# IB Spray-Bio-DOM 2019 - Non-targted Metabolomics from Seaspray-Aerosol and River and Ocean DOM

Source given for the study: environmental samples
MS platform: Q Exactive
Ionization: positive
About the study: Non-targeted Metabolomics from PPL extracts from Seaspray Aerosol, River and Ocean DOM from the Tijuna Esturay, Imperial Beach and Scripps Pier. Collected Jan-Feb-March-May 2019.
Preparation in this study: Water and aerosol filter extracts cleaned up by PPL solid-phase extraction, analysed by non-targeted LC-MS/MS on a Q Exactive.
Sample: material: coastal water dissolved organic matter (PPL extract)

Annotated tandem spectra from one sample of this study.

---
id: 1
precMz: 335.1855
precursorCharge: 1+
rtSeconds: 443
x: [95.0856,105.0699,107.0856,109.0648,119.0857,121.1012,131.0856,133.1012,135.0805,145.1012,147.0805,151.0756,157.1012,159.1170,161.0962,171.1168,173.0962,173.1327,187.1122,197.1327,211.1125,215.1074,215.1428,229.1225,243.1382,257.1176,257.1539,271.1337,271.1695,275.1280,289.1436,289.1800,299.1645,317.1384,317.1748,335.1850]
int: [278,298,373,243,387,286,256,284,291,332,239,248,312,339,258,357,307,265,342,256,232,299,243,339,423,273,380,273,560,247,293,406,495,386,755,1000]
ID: The ion is C19H27O5+. Estimated probability 1.00.

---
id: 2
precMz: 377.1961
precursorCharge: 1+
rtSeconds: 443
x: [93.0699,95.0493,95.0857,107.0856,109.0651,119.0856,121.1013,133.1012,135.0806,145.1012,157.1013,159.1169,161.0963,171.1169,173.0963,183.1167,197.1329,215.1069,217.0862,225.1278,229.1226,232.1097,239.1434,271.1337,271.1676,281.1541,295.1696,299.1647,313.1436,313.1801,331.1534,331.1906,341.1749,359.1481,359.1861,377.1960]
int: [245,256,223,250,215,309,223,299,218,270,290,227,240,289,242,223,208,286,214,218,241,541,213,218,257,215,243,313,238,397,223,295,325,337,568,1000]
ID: The ion is C21H29O6+. Estimated probability 1.00.

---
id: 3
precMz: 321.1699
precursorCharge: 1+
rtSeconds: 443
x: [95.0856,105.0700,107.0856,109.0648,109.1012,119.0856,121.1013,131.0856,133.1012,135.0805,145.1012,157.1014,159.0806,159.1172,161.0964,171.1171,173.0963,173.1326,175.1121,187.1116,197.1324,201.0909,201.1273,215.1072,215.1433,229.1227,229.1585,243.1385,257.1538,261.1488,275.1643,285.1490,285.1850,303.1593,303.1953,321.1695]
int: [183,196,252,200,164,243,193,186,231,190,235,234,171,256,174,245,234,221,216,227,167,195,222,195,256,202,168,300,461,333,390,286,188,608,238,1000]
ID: C18H25O5+; most likely C18H24O5 as [M+H]+. No structure assigned. Estimated probability 0.90.

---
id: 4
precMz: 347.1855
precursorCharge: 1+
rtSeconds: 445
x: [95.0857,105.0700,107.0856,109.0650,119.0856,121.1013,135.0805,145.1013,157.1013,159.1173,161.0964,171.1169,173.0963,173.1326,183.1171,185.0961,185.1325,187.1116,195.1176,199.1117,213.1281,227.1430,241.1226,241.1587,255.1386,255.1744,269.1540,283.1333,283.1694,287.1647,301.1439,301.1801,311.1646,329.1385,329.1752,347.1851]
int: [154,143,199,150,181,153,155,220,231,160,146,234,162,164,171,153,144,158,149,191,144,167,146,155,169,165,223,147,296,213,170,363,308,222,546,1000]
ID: The ion is C20H27O5+. Estimated probability 1.00.

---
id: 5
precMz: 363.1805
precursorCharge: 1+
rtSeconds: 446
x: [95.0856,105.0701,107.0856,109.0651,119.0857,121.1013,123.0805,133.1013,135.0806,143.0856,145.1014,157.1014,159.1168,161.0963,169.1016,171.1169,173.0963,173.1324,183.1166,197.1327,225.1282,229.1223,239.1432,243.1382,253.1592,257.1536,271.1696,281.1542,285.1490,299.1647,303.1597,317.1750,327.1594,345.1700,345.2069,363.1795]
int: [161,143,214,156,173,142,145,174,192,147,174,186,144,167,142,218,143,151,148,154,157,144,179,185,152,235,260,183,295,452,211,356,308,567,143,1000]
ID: C20H27O6+; most likely C20H26O6 as [M+H]+. No structure assigned. Estimated probability 0.93.
